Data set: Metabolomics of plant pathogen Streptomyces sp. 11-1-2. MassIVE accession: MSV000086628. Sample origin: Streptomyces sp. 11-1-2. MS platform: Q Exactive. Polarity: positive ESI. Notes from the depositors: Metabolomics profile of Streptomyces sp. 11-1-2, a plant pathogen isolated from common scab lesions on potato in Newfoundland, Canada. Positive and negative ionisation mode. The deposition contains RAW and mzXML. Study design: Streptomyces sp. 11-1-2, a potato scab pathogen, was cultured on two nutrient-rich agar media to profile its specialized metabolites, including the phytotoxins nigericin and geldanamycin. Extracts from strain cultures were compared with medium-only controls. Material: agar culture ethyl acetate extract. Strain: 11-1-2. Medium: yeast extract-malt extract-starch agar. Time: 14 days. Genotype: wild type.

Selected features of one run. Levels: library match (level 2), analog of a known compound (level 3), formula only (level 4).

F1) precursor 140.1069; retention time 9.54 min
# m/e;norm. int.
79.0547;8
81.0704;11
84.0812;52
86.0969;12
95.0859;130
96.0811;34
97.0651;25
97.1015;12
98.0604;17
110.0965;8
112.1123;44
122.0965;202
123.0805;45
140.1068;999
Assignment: Composition C8H14NO+; not identified further. Estimated probability 1.00.
Peaks:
- 81.0704: C6H9+ (loss of C2H5NO)
- 84.0812: C5H10N+ (loss of C3H4O)
- 86.0969: C5H12N+ (loss of C3H2O)
- 95.0859: C7H11+ (loss of CH3NO)
- 96.0811: C6H10N+ (loss of C2H4O)
- 97.0651: C6H9O+ (loss of C2H5N)
- 97.1015: C7H13+ (loss of HNCO)
- 98.0604: C5H8NO+ (loss of C3H6)
- 110.0965: C7H12N+ (loss of CH2O)
- 112.1123: C7H14N+ (loss of CO)
- 122.0965: C8H12N+ (loss of H2O)
- 123.0805: C8H11O+ (loss of NH3)
- 140.1068: C8H14NO+ (precursor)

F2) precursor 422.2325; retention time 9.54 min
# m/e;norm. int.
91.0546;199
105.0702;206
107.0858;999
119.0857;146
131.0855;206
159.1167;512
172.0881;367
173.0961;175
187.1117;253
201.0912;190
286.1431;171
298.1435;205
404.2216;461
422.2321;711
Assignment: Composition C26H32NO4+; not identified further. Estimated probability 0.99.
Peaks:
- 91.0546: C7H7+
- 105.0702: C8H9+
- 107.0858: C8H11+
- 119.0857: C9H11+
- 131.0855: C10H11+
- 159.1167: C12H15+
- 172.0881: C12H12O+•
- 173.0961: C12H13O+
- 187.1117: C13H15O+
- 201.0912: C13H13O2+
- 298.1435: C18H20NO3+ (loss of C8H12O)
- 404.2216: C26H30NO3+ (loss of H2O)
- 422.2321: C26H32NO4+ (precursor)

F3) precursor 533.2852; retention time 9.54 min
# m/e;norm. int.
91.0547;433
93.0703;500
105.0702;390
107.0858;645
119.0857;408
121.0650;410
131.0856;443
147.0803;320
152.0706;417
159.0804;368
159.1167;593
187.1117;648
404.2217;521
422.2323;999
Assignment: Composition C28H41N2O8+; not identified further. Estimated probability 0.95.
Peaks:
- 91.0547: C7H7+
- 93.0703: C7H9+
- 105.0702: C8H9+
- 107.0858: C8H11+
- 119.0857: C9H11+
- 121.0650: C8H9O+
- 131.0856: C10H11+
- 147.0803: C10H11O+
- 152.0706: C8H10NO2+
- 159.0804: C11H11O+
- 159.1167: C12H15+
- 187.1117: C13H15O+
- 404.2217: C26H30NO3+ (loss of C2H11NO5)
- 422.2323: C26H32NO4+ (loss of C2H9NO4)

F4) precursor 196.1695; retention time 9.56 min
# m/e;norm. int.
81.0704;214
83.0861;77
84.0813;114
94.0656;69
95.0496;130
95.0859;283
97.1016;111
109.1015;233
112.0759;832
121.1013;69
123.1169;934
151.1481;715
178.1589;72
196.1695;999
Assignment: Composition C12H22NO+; not identified further. Estimated probability 1.00.
Peaks:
- 81.0704: C6H9+ (loss of C6H13NO)
- 83.0861: C6H11+ (loss of C6H11NO)
- 84.0813: C5H10N+ (loss of C7H12O)
- 94.0656: C6H8N+ (loss of C6H14O)
- 95.0496: C6H7O+ (loss of C6H15N)
- 95.0859: C7H11+ (loss of C5H11NO)
- 97.1016: C7H13+ (loss of C5H9NO)
- 109.1015: C8H13+ (loss of C4H9NO)
- 112.0759: C6H10NO+ (loss of C6H12)
- 121.1013: C9H13+ (loss of C3H9NO)
- 123.1169: C9H15+ (loss of C3H7NO)
- 151.1481: C11H19+ (loss of CH3NO)
- 178.1589: C12H20N+ (loss of H2O)
- 196.1695: C12H22NO+ (precursor)

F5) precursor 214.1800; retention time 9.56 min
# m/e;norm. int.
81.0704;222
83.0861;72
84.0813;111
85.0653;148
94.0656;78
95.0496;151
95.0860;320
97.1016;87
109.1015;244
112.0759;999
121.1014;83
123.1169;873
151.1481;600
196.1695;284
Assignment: Composition C12H24NO2+; not identified further. Estimated probability 0.98.
Peaks:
- 81.0704: C6H9+ (loss of C6H15NO2)
- 83.0861: C6H11+ (loss of C6H13NO2)
- 84.0813: C5H10N+ (loss of C7H14O2)
- 85.0653: C5H9O+ (loss of C7H15NO)
- 94.0656: C6H8N+ (loss of C6H16O2)
- 95.0496: C6H7O+ (loss of C6H17NO)
- 95.0860: C7H11+ (loss of C5H13NO2)
- 97.1016: C7H13+ (loss of C5H11NO2)
- 109.1015: C8H13+ (loss of C4H11NO2)
- 112.0759: C6H10NO+ (loss of C6H14O)
- 121.1014: C9H13+ (loss of C3H11NO2)
- 123.1169: C9H15+ (loss of C3H9NO2)
- 151.1481: C11H19+ (loss of CH5NO2)
- 196.1695: C12H22NO+ (loss of H2O)

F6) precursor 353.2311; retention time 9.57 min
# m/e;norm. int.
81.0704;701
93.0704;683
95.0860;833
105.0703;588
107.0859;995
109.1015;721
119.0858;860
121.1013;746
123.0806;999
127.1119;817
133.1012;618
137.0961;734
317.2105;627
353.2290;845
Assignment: Not annotated.

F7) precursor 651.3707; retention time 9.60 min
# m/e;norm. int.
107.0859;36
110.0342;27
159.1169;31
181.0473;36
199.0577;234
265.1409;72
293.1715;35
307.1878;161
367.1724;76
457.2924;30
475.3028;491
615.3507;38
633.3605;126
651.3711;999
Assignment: Ion C33H56NaO11+, likely [M+Na]+ of C33H56O11; structure open. Estimated probability 0.96.
Peaks:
- 107.0859: C8H11+
- 159.1169: C12H15+
- 181.0473: C7H10NaO4+
- 199.0577: C7H12NaO5+
- 265.1409: C13H22NaO4+
- 307.1878: C16H28NaO4+
- 367.1724: C17H28NaO7+
- 457.2924: C26H42NaO5+ (loss of C7H14O6)
- 475.3028: C26H44NaO6+ (loss of C7H12O5)
- 633.3605: C33H54NaO10+ (loss of H2O)
- 651.3711: C33H56NaO11+ (precursor)

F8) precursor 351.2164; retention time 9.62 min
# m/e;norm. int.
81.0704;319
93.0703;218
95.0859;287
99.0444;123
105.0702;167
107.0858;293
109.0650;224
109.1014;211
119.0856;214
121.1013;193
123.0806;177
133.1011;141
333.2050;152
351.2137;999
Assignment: No confident match or formula.

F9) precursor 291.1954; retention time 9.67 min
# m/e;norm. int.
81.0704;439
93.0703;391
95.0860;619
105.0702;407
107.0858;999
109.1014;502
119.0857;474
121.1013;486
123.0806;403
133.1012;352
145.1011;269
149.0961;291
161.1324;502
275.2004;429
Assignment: Composition C18H27O3+; not identified further. Estimated probability 1.00.
Peaks:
- 81.0704: C6H9+
- 93.0703: C7H9+ (loss of C11H18O3)
- 95.0860: C7H11+ (loss of C11H16O3)
- 105.0702: C8H9+ (loss of C10H18O3)
- 107.0858: C8H11+ (loss of C10H16O3)
- 109.1014: C8H13+ (loss of C10H14O3)
- 119.0857: C9H11+ (loss of C9H16O3)
- 121.1013: C9H13+ (loss of C9H14O3)
- 123.0806: C8H11O+ (loss of C10H16O2)
- 133.1012: C10H13+ (loss of C8H14O3)
- 145.1011: C11H13+ (loss of C7H14O3)
- 149.0961: C10H13O+ (loss of C8H14O2)
- 161.1324: C12H17+ (loss of C6H10O3)

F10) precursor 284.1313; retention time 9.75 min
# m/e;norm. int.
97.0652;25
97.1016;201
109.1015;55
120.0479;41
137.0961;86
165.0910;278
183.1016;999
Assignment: Formula only (level 4): ion C14H22NO3S+; adduct uncertain.
Peaks:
- 97.1016: C7H13+ (loss of C7H9NO3S)
- 109.1015: C8H13+ (loss of C6H9NO3S)
- 120.0479: C4H10NOS+ (loss of C10H12O2)
- 137.0961: C9H13O+ (loss of C5H9NO2S)
- 165.0910: C10H13O2+ (loss of C4H9NOS)
- 183.1016: C10H15O3+ (loss of C4H7NS)

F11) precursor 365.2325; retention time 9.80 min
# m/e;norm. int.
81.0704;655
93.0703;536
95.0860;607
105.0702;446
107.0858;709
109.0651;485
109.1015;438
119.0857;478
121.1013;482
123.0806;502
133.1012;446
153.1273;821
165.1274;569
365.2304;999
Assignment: Unassigned.

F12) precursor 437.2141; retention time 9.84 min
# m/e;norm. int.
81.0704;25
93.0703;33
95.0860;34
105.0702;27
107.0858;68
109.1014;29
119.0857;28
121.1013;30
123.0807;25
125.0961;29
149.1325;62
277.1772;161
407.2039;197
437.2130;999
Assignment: Ion C21H34NaO8+, likely [M+Na]+ of C21H34O8; structure open. Estimated probability 0.95.
Peaks:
- 81.0704: C6H9+
- 93.0703: C7H9+
- 95.0860: C7H11+
- 105.0702: C8H9+
- 107.0858: C8H11+
- 109.1014: C8H13+
- 119.0857: C9H11+
- 121.1013: C9H13+
- 123.0807: C8H11O+
- 125.0961: C8H13O+
- 149.1325: C11H17+
- 277.1772: C15H26NaO3+ (loss of C6H8O5)
- 407.2039: C20H32NaO7+ (loss of CH2O)
- 437.2130: C21H34NaO8+ (precursor)

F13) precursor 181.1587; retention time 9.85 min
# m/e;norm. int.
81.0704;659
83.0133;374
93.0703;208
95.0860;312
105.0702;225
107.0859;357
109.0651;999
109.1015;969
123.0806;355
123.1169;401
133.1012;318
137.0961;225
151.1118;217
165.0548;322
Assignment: Composition C12H21O+; not identified further. Estimated probability 0.93.
Peaks:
- 81.0704: C6H9+ (loss of C6H12O)
- 93.0703: C7H9+ (loss of C5H12O)
- 95.0860: C7H11+ (loss of C5H10O)
- 107.0859: C8H11+ (loss of C4H10O)
- 109.0651: C7H9O+ (loss of C5H12)
- 109.1015: C8H13+ (loss of C4H8O)
- 123.0806: C8H11O+ (loss of C4H10)
- 123.1169: C9H15+ (loss of C3H6O)
- 133.1012: C10H13+ (loss of C2H8O)
- 137.0961: C9H13O+ (loss of C3H8)
- 151.1118: C10H15O+ (loss of C2H6)

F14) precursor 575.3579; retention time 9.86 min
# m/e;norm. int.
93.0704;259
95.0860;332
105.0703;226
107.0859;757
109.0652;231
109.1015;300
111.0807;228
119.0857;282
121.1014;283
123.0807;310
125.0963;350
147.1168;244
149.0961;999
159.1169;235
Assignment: Formula C33H50O8 ([M+H]+), rings plus double bonds: 9. No structure assigned.
Peaks:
- 93.0704: C7H9+
- 95.0860: C7H11+
- 105.0703: C8H9+
- 107.0859: C8H11+
- 109.0652: C7H9O+
- 109.1015: C8H13+
- 111.0807: C7H11O+
- 119.0857: C9H11+
- 121.1014: C9H13+
- 123.0807: C8H11O+
- 125.0963: C8H13O+
- 147.1168: C11H15+
- 149.0961: C10H13O+
- 159.1169: C12H15+

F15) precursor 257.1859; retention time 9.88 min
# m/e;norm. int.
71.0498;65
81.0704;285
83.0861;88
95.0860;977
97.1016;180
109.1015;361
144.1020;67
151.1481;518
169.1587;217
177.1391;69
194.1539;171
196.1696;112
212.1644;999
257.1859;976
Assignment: Ion C13H25N2O3+, likely [M+H]+ of C13H24N2O3; structure open. Class: Carboxylic acids and derivatives. Estimated probability 0.96.
Peaks:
- 71.0498: C4H7O+ (loss of C9H18N2O2)
- 81.0704: C6H9+ (loss of C7H16N2O3)
- 83.0861: C6H11+ (loss of C7H14N2O3)
- 95.0860: C7H11+ (loss of C6H14N2O3)
- 97.1016: C7H13+ (loss of C6H12N2O3)
- 109.1015: C8H13+ (loss of C5H12N2O3)
- 144.1020: C7H14NO2+ (loss of C6H11NO)
- 151.1481: C11H19+ (loss of C2H6N2O3)
- 169.1587: C11H21O+ (loss of C2H4N2O2)
- 177.1391: C11H17N2+ (loss of C2H8O3)
- 194.1539: C12H20NO+ (loss of CH5NO2)
- 196.1696: C12H22NO+ (loss of CH3NO2)
- 212.1644: C12H22NO2+ (loss of CH3NO)
- 257.1859: C13H25N2O3+ (precursor)

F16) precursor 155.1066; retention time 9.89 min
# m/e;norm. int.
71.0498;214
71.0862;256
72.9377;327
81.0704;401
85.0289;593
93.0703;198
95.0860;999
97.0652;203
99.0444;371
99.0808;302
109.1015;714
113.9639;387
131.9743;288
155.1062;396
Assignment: Composition C9H15O2+; not identified further. Estimated probability 1.00.
Peaks:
- 71.0498: C4H7O+ (loss of C5H8O)
- 71.0862: C5H11+ (loss of C4H4O2)
- 81.0704: C6H9+ (loss of C3H6O2)
- 85.0289: C4H5O2+ (loss of C5H10)
- 93.0703: C7H9+ (loss of C2H6O2)
- 95.0860: C7H11+ (loss of C2H4O2)
- 97.0652: C6H9O+ (loss of C3H6O)
- 99.0444: C5H7O2+ (loss of C4H8)
- 99.0808: C6H11O+ (loss of C3H4O)
- 109.1015: C8H13+ (loss of CH2O2)
- 155.1062: C9H15O2+ (precursor)

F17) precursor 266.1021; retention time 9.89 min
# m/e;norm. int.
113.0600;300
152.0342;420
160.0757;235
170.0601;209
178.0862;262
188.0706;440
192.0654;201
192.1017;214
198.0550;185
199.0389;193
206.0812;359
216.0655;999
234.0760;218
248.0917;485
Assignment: Composition C13H16NO5+; not identified further. Estimated probability 0.99.
Peaks:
- 113.0600: C6H9O2+ (loss of C7H7NO3)
- 152.0342: C7H6NO3+ (loss of C6H10O2)
- 160.0757: C10H10NO+ (loss of C3H6O4)
- 170.0601: C11H8NO+ (loss of C2H8O4)
- 178.0862: C10H12NO2+ (loss of C3H4O3)
- 188.0706: C11H10NO2+ (loss of C2H6O3)
- 192.0654: C10H10NO3+ (loss of C3H6O2)
- 192.1017: C11H14NO2+ (loss of C2H2O3)
- 198.0550: C12H8NO2+ (loss of CH8O3)
- 199.0389: C12H7O3+ (loss of CH9NO2)
- 206.0812: C11H12NO3+ (loss of C2H4O2)
- 216.0655: C12H10NO3+ (loss of CH6O2)
- 234.0760: C12H12NO4+ (loss of CH4O)
- 248.0917: C13H14NO4+ (loss of H2O)

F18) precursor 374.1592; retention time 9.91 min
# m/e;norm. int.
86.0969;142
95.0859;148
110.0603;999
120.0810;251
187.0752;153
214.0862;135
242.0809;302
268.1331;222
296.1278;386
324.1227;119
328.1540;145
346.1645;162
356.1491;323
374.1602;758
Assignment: Best ion formula, uncertain: C20H24NO6+. Estimated probability 0.84.
Peaks:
- 86.0969: C5H12N+
- 95.0859: C7H11+
- 110.0603: C6H8NO+
- 120.0810: C8H10N+
- 187.0752: C12H11O2+ (loss of C8H13NO4)
- 214.0862: C13H12NO2+ (loss of C7H12O4)
- 242.0809: C14H12NO3+ (loss of C6H12O3)
- 268.1331: C17H18NO2+ (loss of C3H6O4)
- 296.1278: C18H18NO3+ (loss of C2H6O3)
- 324.1227: C19H18NO4+ (loss of CH6O2)
- 328.1540: C19H22NO4+ (loss of CH2O2)
- 346.1645: C19H24NO5+ (loss of CO)
- 356.1491: C20H22NO5+ (loss of H2O)
- 374.1602: C20H24NO6+ (precursor)

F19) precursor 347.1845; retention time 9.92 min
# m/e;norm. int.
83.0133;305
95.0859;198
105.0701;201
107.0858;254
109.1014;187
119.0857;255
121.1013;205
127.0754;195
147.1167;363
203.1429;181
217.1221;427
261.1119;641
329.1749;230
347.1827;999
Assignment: Not annotated.

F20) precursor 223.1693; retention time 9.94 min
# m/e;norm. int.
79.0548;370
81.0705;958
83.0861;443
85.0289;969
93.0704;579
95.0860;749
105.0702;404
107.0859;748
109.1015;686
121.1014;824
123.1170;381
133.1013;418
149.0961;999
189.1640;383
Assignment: Ion C14H23O2+, likely [M+H]+ of C14H22O2; structure open. Estimated probability 0.84.
Peaks:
- 79.0548: C6H7+ (loss of C8H16O2)
- 81.0705: C6H9+ (loss of C8H14O2)
- 83.0861: C6H11+ (loss of C8H12O2)
- 85.0289: C4H5O2+ (loss of C10H18)
- 93.0704: C7H9+ (loss of C7H14O2)
- 95.0860: C7H11+ (loss of C7H12O2)
- 105.0702: C8H9+ (loss of C6H14O2)
- 107.0859: C8H11+ (loss of C6H12O2)
- 109.1015: C8H13+ (loss of C6H10O2)
- 121.1014: C9H13+ (loss of C5H10O2)
- 123.1170: C9H15+ (loss of C5H8O2)
- 133.1013: C10H13+ (loss of C4H10O2)
- 149.0961: C10H13O+ (loss of C4H10O)

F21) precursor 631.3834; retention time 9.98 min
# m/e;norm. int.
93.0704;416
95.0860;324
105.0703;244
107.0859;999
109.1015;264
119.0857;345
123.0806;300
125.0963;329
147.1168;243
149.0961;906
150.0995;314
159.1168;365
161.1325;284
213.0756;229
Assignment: Composition C36H55O9+; not identified further. Estimated probability 0.97.
Peaks:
- 93.0704: C7H9+
- 95.0860: C7H11+
- 105.0703: C8H9+
- 107.0859: C8H11+
- 109.1015: C8H13+
- 119.0857: C9H11+
- 123.0806: C8H11O+
- 125.0963: C8H13O+
- 147.1168: C11H15+
- 149.0961: C10H13O+
- 159.1168: C12H15+
- 161.1325: C12H17+
- 213.0756: C10H13O5+

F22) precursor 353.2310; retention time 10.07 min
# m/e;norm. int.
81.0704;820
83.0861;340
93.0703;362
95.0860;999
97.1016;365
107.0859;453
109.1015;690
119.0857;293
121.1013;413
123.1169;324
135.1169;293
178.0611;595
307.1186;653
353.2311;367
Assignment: Composition C20H33O5+; not identified further. Estimated probability 0.97.
Peaks:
- 81.0704: C6H9+
- 83.0861: C6H11+
- 93.0703: C7H9+
- 95.0860: C7H11+
- 97.1016: C7H13+
- 107.0859: C8H11+
- 109.1015: C8H13+
- 119.0857: C9H11+
- 121.1013: C9H13+
- 123.1169: C9H15+
- 135.1169: C10H15+
- 353.2311: C20H33O5+ (precursor)

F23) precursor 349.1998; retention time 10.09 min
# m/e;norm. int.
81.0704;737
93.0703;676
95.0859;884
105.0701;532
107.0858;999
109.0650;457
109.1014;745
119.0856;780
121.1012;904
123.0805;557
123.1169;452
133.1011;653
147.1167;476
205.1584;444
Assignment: Composition C20H29O5+; not identified further. This ion alone may not settle the call. Estimated probability 0.90.
Peaks:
- 81.0704: C6H9+
- 93.0703: C7H9+
- 95.0859: C7H11+
- 105.0701: C8H9+
- 107.0858: C8H11+
- 109.0650: C7H9O+
- 109.1014: C8H13+
- 119.0856: C9H11+
- 121.1012: C9H13+
- 123.0805: C8H11O+
- 123.1169: C9H15+
- 133.1011: C10H13+
- 147.1167: C11H15+
- 205.1584: C14H21O+ (loss of C6H8O4)

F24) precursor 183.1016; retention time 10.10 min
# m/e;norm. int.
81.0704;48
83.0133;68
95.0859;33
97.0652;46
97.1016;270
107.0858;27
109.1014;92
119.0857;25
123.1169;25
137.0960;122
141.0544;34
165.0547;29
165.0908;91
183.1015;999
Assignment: Composition C10H15O3+; not identified further. Estimated probability 0.99.
Peaks:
- 81.0704: C6H9+ (loss of C4H6O3)
- 83.0133: C4H3O2+ (loss of C6H12O)
- 95.0859: C7H11+ (loss of C3H4O3)
- 97.0652: C6H9O+ (loss of C4H6O2)
- 97.1016: C7H13+ (loss of C3H2O3)
- 107.0858: C8H11+ (loss of C2H4O3)
- 109.1014: C8H13+ (loss of C2H2O3)
- 119.0857: C9H11+ (loss of CH2O2 + H2O)
- 137.0960: C9H13O+ (loss of CH2O2)
- 141.0544: C7H9O3+ (loss of C3H6)
- 165.0908: C10H13O2+ (loss of H2O)
- 183.1015: C10H15O3+ (precursor)

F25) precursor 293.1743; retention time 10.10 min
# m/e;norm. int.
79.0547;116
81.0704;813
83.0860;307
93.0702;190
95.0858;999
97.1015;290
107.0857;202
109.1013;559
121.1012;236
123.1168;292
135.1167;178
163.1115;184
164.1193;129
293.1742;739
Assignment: Composition C17H25O4+; not identified further. Estimated probability 0.99.
Peaks:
- 79.0547: C6H7+
- 81.0704: C6H9+
- 83.0860: C6H11+
- 93.0702: C7H9+
- 95.0858: C7H11+ (loss of C10H14O4)
- 97.1015: C7H13+ (loss of C10H12O4)
- 107.0857: C8H11+ (loss of C9H14O4)
- 109.1013: C8H13+ (loss of C9H12O4)
- 121.1012: C9H13+ (loss of C8H12O4)
- 123.1168: C9H15+ (loss of C8H10O4)
- 135.1167: C10H15+ (loss of C7H10O4)
- 163.1115: C11H15O+ (loss of C6H10O3)
- 164.1193: C11H16O+•
- 293.1742: C17H25O4+ (precursor)

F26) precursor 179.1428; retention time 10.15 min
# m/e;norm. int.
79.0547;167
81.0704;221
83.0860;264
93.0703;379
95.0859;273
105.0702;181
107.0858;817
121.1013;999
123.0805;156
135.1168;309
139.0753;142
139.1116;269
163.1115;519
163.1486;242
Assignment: Composition C12H19O+; not identified further. Estimated probability 1.00.
Peaks:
- 79.0547: C6H7+ (loss of C6H12O)
- 81.0704: C6H9+ (loss of C6H10O)
- 83.0860: C6H11+ (loss of C6H8O)
- 93.0703: C7H9+ (loss of C5H10O)
- 95.0859: C7H11+ (loss of C5H8O)
- 105.0702: C8H9+ (loss of C4H10O)
- 107.0858: C8H11+ (loss of C4H8O)
- 121.1013: C9H13+ (loss of C3H6O)
- 123.0805: C8H11O+ (loss of C4H8)
- 135.1168: C10H15+ (loss of C2H4O)
- 139.1116: C9H15O+ (loss of C3H4)
- 163.1115: C11H15O+ (loss of CH4)

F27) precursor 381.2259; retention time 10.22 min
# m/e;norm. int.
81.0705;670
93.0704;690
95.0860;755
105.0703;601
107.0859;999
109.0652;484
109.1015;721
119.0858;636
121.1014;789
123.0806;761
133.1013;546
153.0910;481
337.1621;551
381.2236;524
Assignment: Best ion formula, uncertain: C21H33O6+. This ion alone may not settle the call. Estimated probability 0.51.
Peaks:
- 81.0705: C6H9+
- 93.0704: C7H9+
- 95.0860: C7H11+
- 105.0703: C8H9+
- 107.0859: C8H11+
- 109.0652: C7H9O+
- 109.1015: C8H13+
- 119.0858: C9H11+
- 121.1014: C9H13+
- 123.0806: C8H11O+
- 133.1013: C10H13+
- 153.0910: C9H13O2+
- 381.2236: C21H33O6+ (precursor)

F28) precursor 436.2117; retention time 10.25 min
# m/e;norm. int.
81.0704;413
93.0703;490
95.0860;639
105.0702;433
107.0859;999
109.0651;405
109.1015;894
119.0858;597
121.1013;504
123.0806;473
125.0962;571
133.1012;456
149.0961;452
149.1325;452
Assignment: Best ion formula, uncertain: C26H30NO5+. This ion alone may not settle the call. Estimated probability 0.75.
Peaks:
- 81.0704: C6H9+
- 93.0703: C7H9+
- 95.0860: C7H11+
- 105.0702: C8H9+
- 107.0859: C8H11+
- 109.0651: C7H9O+
- 109.1015: C8H13+
- 119.0858: C9H11+
- 121.1013: C9H13+
- 123.0806: C8H11O+
- 125.0962: C8H13O+
- 133.1012: C10H13+
- 149.0961: C10H13O+
- 149.1325: C11H17+

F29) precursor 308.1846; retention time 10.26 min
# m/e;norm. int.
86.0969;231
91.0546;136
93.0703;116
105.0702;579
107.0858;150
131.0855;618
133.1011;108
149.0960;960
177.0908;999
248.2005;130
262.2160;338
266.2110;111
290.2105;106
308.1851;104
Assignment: [M+H]+, C17H25NO4, CCC(C)C(NC(=O)C1=CC(C)CC2C(=O)CCC12)C(=O)O, C-7-methyl substituted CFA-Ile [level 2] Stereochemistry is not determined.
Peaks:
- 86.0969: C5H12N+
- 91.0546: C7H7+
- 93.0703: C7H9+
- 105.0702: C8H9+
- 107.0858: C8H11+
- 131.0855: C10H11+ (loss of C7H15NO4)
- 133.1011: C10H13+ (loss of C7H13NO4)
- 149.0960: C10H13O+ (loss of C7H13NO3)
- 177.0908: C11H13O2+ (loss of C6H13NO2)
- 308.1851: C17H26NO4+ (precursor)

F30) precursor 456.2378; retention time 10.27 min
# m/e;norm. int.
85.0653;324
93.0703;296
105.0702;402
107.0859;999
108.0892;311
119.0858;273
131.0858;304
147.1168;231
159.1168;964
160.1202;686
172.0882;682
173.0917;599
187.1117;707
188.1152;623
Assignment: Composition C26H34NO6+; not identified further. Estimated probability 0.97.
Peaks:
- 85.0653: C5H9O+
- 93.0703: C7H9+
- 105.0702: C8H9+
- 107.0859: C8H11+
- 119.0858: C9H11+
- 131.0858: C10H11+
- 147.1168: C11H15+
- 159.1168: C12H15+
- 172.0882: C12H12O+•
- 187.1117: C13H15O+
Candidates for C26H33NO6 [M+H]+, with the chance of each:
- COC1C=CC=CC=CCC(O)C(C)C(O)C(C)=CCCC2=CC(=O)C=C(NC(=O)C1)C2=O, p=0.12
- something else, p=0.88
